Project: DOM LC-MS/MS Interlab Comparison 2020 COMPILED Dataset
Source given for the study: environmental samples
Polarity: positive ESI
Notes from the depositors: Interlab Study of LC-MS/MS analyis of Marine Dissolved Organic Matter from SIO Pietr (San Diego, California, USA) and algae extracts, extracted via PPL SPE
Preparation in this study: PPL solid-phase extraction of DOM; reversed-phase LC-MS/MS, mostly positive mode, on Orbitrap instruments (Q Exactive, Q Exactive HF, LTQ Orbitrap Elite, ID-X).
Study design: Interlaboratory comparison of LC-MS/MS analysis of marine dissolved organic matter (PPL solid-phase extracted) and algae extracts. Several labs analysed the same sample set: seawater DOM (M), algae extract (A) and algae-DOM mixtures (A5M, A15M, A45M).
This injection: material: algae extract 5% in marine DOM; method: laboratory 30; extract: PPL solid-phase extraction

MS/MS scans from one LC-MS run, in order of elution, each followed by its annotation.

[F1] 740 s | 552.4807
• (57.070 21.5%) = C4H9+
• (69.070 3.1%)
• (71.085 23.7%) = C5H11+
• (71.890 5.0%)
• (73.064 5.7%) = C4H9O+
• (83.085 4.5%) = C6H11+
• (85.101 17.6%) = C6H13+
• (89.059 100.0%)
• (97.101 5.8%) = C7H13+
• (99.116 4.6%) = C7H15+
• (111.116 4.1%) = C8H15+
• (113.132 2.4%)
• (117.090 3.1%)
• (133.085 50.4%)
• (177.111 15.9%)
• (283.174 14.8%) = C12H27O7+
• (341.340 4.9%)
• (535.454 20.9%) = C30H63O7+ (NH3 lost)
Annotation: C30H66NO7+; most likely C30H62O7 as [M+NH4]+. No structure assigned. Class: Organooxygen compounds.
Ranked candidates for C30H62O7 [M+NH4]+: CCCCCCCCCCCCCCCCCCOCCOCCOCCOCCOCCOCCO, p=52%; other, p=48%

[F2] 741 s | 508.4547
• (57.070 22.8%) = C4H9+
• (69.069 2.2%)
• (71.085 24.7%) = C5H11+
• (73.064 4.1%) = C4H9O+
• (83.085 3.8%)
• (85.101 20.1%) = C6H13+
• (89.059 100.0%)
• (97.101 4.7%) = C7H13+
• (99.116 2.9%)
• (111.116 2.9%)
• (117.090 1.9%)
• (133.085 51.5%)
• (151.096 3.3%)
• (177.111 10.6%)
• (195.121 2.7%)
• (239.147 19.7%) = C10H23O6+
• (341.339 2.3%)
• (491.428 24.2%) = C28H59O6+ (NH3 lost)
Annotation: C28H62NO6+; most likely C28H58O6 as [M+NH4]+. No structure assigned. Class: Organooxygen compounds.
Ranked candidates for C28H58O6 [M+NH4]+: 2-[2-[2-[2-(2-octadecoxyethoxy)ethoxy]ethoxy]ethoxy]ethanol, CCCCCCCCCCCCCCCCCCOCCOCCOCCOCCOCCO, p=30%; other, p=70%

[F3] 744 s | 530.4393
• (69.070 26.4%) = C5H9+
• (81.069 46.5%) = C6H9+
• (83.085 33.3%) = C6H11+
• (95.085 57.4%) = C7H11+
• (97.101 42.9%) = C7H13+
• (107.085 22.8%) = C8H11+
• (109.101 33.9%) = C8H13+
• (121.100 41.2%) = C9H13+
• (123.116 32.3%) = C9H15+
• (135.116 31.8%) = C10H15+
• (177.163 38.8%) = C13H21+
• (187.132 32.6%) = C10H19O3+
• (245.173 25.3%) = C13H25O4+
• (259.189 42.9%) = C14H27O4+
• (273.205 100.0%) = C15H29O4+
• (287.220 57.1%) = C16H31O4+
• (299.257 35.3%) = C18H35O3+
• (301.236 24.7%) = C17H33O4+
Annotation: C30H60NO6+; most likely C30H56O6 as [M+NH4]+. No structure assigned.

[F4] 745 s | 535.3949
• (57.070 4.0%) = C4H9+
• (71.085 5.0%) = C5H11+
• (73.064 1.8%) = C4H9O+
• (81.069 1.7%) = C6H9+
• (83.085 1.8%) = C6H11+
• (85.101 3.0%) = C6H13+
• (87.044 2.4%) = C4H7O2+
• (89.059 19.6%)
• (95.085 2.2%) = C7H11+
• (97.100 1.4%) = C7H13+
• (109.100 1.5%) = C8H13+
• (133.085 10.9%)
• (177.111 4.3%)
• (221.136 1.5%)
• (226.179 4.9%)
• (280.262 4.2%)
• (299.059 1.6%)
• (535.392 100.0%) = C30H56NaO6+ (precursor)
Annotation: C30H56NaO6+; most likely C30H56O6 as [M+Na]+. No structure assigned. Another ion of the same compound would help confirm this.

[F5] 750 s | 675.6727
• (57.070 13.6%) = C4H9+
• (69.070 18.5%) = C5H9+
• (71.085 10.7%) = C5H11+
• (81.069 12.8%) = C6H9+
• (83.085 22.8%) = C6H11+
• (85.101 7.4%) = C6H13+
• (95.085 15.0%) = C7H11+
• (97.101 23.7%) = C7H13+
• (109.101 12.2%) = C8H13+
• (111.116 11.5%) = C8H15+
• (114.091 7.6%) = C6H12NO+
• (121.101 10.1%) = C9H13+
• (135.116 10.4%) = C10H15+
• (149.132 9.0%) = C11H17+
• (303.303 13.6%) = C22H39+
• (321.313 24.0%) = C22H41O+
• (338.340 100.0%) = C22H44NO+
• (585.531 10.1%)
Annotation: The ion is C44H87N2O2+. Class: Fatty Acyls.

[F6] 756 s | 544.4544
• (69.070 28.7%) = C5H9+
• (71.896 22.2%)
• (81.069 47.7%) = C6H9+
• (83.085 43.1%) = C6H11+
• (95.085 52.2%) = C7H11+
• (97.101 31.9%) = C7H13+
• (109.101 43.5%) = C8H13+
• (111.116 25.8%) = C8H15+
• (121.101 34.1%) = C9H13+
• (123.116 22.3%) = C9H15+
• (135.116 32.5%) = C10H15+
• (191.178 28.6%) = C14H23+
• (201.147 45.8%) = C11H21O3+
• (259.189 35.5%) = C14H27O4+
• (273.205 49.9%) = C15H29O4+
• (287.220 100.0%) = C16H31O4+
• (299.257 45.8%) = C18H35O3+
• (301.236 27.7%) = C17H33O4+
Annotation: C31H62NO6+; most likely C31H58O6 as [M+NH4]+. No structure assigned.

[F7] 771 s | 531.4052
• (55.018 2.7%)
• (55.054 2.0%)
• (57.070 25.1%)
• (58.995 1.9%)
• (69.070 5.4%)
• (71.085 25.0%) = C5H11+
• (73.028 21.3%) = C3H5O2+
• (77.005 5.2%) = C2H5OS+
• (83.085 3.9%) = C6H11+
• (85.101 17.0%) = C6H13+
• (97.101 7.6%) = C7H13+
• (99.116 2.5%) = C7H15+
• (105.000 100.0%) = C3H5O2S+
• (111.116 7.4%) = C8H15+
• (123.010 8.5%) = C3H7O3S+
• (273.187 2.7%) = C15H29O2S+
• (291.197 2.2%) = C15H31O3S+
• (345.208 8.0%) = C18H33O4S+
Annotation: Level 3: C30H58O5S | [M+H]+ | CCCCCCCCCCCCOC(=O)CCSCCC(=O)OCCCCCCC(O)CCCCC or isomer Chain, branch and double-bond positions are not determined. (Organic acids and derivatives > Carboxylic acids and derivatives)

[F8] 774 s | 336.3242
• (57.070 26.4%) = C4H9+
• (67.054 42.5%) = C5H7+
• (69.070 67.1%) = C5H9+
• (71.085 23.1%) = C5H11+
• (81.069 91.7%) = C6H9+
• (83.085 73.6%) = C6H11+
• (89.059 52.5%)
• (95.085 100.0%) = C7H11+
• (97.101 55.6%) = C7H13+
• (109.101 60.0%) = C8H13+
• (111.116 22.6%) = C8H15+
• (121.101 32.8%) = C9H13+
• (123.116 32.3%) = C9H15+
• (135.116 22.2%) = C10H15+
• (151.096 51.9%)
• (301.287 46.8%) = C22H37+ (H2O + NH3 lost)
• (319.298 96.3%) = C22H39O+ (NH3 lost)
• (336.325 65.4%) = C22H42NO+ (precursor)
Annotation: C22H42NO+; most likely C22H41NO as [M+H]+. No structure assigned.

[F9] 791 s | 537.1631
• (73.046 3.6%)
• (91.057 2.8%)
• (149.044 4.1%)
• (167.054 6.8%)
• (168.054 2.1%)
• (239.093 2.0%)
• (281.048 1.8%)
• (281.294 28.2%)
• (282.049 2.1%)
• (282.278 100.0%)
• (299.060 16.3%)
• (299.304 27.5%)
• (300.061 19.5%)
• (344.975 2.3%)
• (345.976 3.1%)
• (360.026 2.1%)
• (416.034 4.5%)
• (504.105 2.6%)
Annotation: Unknown.

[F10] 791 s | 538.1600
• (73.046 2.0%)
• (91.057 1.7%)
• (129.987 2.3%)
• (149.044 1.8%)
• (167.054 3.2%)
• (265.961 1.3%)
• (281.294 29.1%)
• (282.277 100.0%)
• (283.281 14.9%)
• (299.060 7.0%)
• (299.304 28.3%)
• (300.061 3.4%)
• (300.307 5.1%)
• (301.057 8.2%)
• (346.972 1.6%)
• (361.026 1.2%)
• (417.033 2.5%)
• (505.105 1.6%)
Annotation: No confident match or formula.

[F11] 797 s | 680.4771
• (57.070 9.0%) = C4H9+
• (59.049 3.7%)
• (64.977 3.3%)
• (71.085 2.5%)
• (74.096 21.7%)
• (81.069 2.0%)
• (83.085 1.3%)
• (89.059 2.5%)
• (90.976 3.3%)
• (109.100 1.1%)
• (327.076 5.5%) = C18H16O4P+
• (383.138 22.3%) = C22H24O4P+
• (439.201 52.1%) = C26H32O4P+
• (495.263 100.0%) = C30H40O4P+
• (551.326 47.6%) = C34H48O4P+
• (551.411 1.2%)
• (607.388 54.4%) = C38H56O4P+ (C4H11N lost)
• (663.450 41.2%) = C42H64O4P+ (NH3 lost)
Annotation: The ion is C42H67NO4P+. Class: Organic phosphoric acids and derivatives.

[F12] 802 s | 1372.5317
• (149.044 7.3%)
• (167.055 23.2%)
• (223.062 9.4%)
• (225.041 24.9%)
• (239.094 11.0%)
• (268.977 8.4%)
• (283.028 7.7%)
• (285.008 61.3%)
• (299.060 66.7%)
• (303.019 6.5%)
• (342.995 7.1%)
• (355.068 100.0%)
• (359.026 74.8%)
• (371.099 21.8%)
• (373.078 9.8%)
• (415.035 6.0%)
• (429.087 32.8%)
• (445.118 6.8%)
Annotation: No confident match or formula.

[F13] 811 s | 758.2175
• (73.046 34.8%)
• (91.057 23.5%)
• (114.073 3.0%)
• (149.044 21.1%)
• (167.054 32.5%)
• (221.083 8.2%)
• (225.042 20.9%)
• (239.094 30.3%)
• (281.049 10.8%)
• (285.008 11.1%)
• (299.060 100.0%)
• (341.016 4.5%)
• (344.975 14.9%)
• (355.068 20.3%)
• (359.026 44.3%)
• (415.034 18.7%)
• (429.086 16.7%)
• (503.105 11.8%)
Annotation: No confident match or formula.

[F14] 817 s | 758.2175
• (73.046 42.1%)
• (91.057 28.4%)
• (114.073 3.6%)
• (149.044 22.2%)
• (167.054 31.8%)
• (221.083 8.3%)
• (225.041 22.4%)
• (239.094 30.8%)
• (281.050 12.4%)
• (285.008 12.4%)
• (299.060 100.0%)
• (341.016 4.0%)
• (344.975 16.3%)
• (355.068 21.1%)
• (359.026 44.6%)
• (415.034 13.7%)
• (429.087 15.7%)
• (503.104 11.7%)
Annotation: Unknown.

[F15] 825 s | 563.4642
• (57.070 4.1%) = C4H9+
• (71.085 2.2%)
• (111.043 4.4%) = C6H7O2+
• (149.095 1.4%)
• (153.054 9.0%) = C8H9O3+
• (163.038 1.5%)
• (181.048 8.5%) = C9H9O4+
• (181.121 2.8%)
• (191.106 6.8%) = C12H15O2+
• (209.116 100.0%) = C12H17O3+
• (219.100 3.7%)
• (237.111 95.9%) = C13H17O4+
• (265.178 2.4%)
• (282.278 1.8%)
• (293.173 12.2%) = C17H25O4+
• (308.292 1.6%)
• (507.401 5.5%) = C31H55O5+ (C4H8 lost)
• (563.462 1.5%) = C35H63O5+ (precursor)
Annotation: C35H63O5+; most likely C35H62O5 as [M+H]+. No structure assigned.

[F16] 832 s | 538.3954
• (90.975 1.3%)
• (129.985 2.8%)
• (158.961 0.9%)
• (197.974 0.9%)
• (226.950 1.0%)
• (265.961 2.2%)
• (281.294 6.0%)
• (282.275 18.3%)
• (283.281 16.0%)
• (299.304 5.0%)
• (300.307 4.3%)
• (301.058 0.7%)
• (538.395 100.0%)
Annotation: Unassigned.

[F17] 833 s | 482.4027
• (57.070 5.7%) = C4H9+
• (71.085 6.3%) = C5H11+
• (71.880 6.1%)
• (85.101 4.0%)
• (87.044 2.2%)
• (89.059 100.0%)
• (90.976 1.2%)
• (107.070 2.6%)
• (130.086 3.0%)
• (133.085 65.5%)
• (151.096 1.6%)
• (177.111 20.5%)
• (195.121 3.7%)
• (221.137 2.0%)
• (239.148 4.5%) = C10H23O6+
• (254.246 1.9%)
• (283.174 58.5%) = C12H27O7+
• (465.376 4.2%) = C25H53O7+ (NH3 lost)
Annotation: C25H56NO7+; most likely C25H52O7 as [M+NH4]+. No structure assigned. Class: Organooxygen compounds.
Ranked candidates for C25H52O7 [M+NH4]+: CCCCCCCCCCCCCOCCOCCOCCOCCOCCOCCO, p=28%; CCCCCCCCCCCC(C)OCCOCCOCCOCCOCCOCCO (in silico), p=6%; other, p=66%

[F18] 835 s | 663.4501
• (57.070 10.3%)
• (307.107 1.5%)
• (327.076 15.3%)
• (383.138 38.7%) = C22H24O4P+
• (439.201 61.3%) = C26H32O4P+
• (495.263 100.0%) = C30H40O4P+
• (551.325 51.5%) = C34H48O4P+
• (607.388 35.2%) = C38H56O4P+ (C4H8 lost)
• (663.450 11.4%) = C42H64O4P+ (precursor)
Annotation: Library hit: Tris(2,4-di-tert-butylphenyl)phosphate; C42H63O4P; [M+H]+; CC(C)(C)c1ccc(OP(=O)(Oc2ccc(C(C)(C)C)cc2C(C)(C)C)Oc2ccc(C(C)(C)C)cc2C(C)(C)C)c(C(C)(C)C)c1. Compound class: Organic acids and derivatives / Organic phosphoric acids and derivatives.

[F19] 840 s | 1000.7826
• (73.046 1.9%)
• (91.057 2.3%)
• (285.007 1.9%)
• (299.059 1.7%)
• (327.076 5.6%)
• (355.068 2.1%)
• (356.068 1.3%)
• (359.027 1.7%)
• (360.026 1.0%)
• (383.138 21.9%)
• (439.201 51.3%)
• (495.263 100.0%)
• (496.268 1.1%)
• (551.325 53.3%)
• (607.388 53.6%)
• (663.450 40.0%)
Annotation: No confident match or formula.

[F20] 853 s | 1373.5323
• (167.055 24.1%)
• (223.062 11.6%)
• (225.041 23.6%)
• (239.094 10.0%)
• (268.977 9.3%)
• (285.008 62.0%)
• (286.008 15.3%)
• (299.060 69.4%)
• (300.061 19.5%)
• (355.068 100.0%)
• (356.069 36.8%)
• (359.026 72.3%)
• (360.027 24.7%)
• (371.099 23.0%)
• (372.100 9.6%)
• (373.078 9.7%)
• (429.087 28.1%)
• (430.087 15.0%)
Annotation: Not annotated.

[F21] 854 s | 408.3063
• (81.018 56.2%) = CH5O4+
• (89.059 89.0%)
• (94.026 21.1%) = C3H5NNaO+
• (107.070 9.1%) = C4H11O3+
• (133.085 45.4%)
• (150.088 6.5%) = C7H13NNaO+
• (151.095 6.9%) = C6H15O4+
• (164.104 5.8%) = C8H15NNaO+
• (177.111 10.0%)
• (178.119 8.3%) = C9H17NNaO+
• (192.135 5.2%) = C10H19NNaO+
• (195.122 100.0%)
• (206.151 8.2%) = C11H21NNaO+
• (221.173 8.4%) = C11H25O4+
• (236.161 8.8%) = C12H23NNaO2+
• (250.176 41.5%) = C13H25NNaO2+
• (266.172 10.8%) = C13H25NNaO3+
• (408.308 28.0%) = C22H43NNaO4+ (precursor)
Annotation: Best ion formula, uncertain: C22H43NNaO4+.

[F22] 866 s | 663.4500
• (57.070 9.6%)
• (251.046 1.2%)
• (327.076 13.0%)
• (383.139 36.4%) = C22H24O4P+
• (439.201 60.4%) = C26H32O4P+
• (495.263 100.0%) = C30H40O4P+
• (551.325 51.6%) = C34H48O4P+
• (607.388 39.7%) = C38H56O4P+ (C4H8 lost)
• (663.450 11.3%) = C42H64O4P+ (precursor)
Annotation: [M+H]+ of Tris(2,4-di-tert-butylphenyl)phosphate (C42H63O4P); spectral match. CC(C)(C)c1cc(C(C)(C)C)ccc1OP(=O)(Oc1ccc(C(C)(C)C)cc1C(C)(C)C)Oc1ccc(C(C)(C)C)cc1C(C)(C)C. Class: Organic phosphoric acids and derivatives.

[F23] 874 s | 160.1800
• (72.080 100.0%) = C4H10N+ (C4H12N2 lost)
• (72.937 2.2%)
• (73.084 1.2%)
• (89.107 4.3%) = C4H13N2+ (C4H9N lost)
• (90.947 1.8%)
• (113.963 9.2%)
• (126.127 16.4%)
• (131.974 5.1%)
• (138.033 1.1%)
• (143.154 3.4%)
• (154.989 1.4%)
• (160.180 14.5%) = C8H22N3+ (precursor)
Annotation: The ion is C8H22N3+. Class: Organonitrogen compounds.
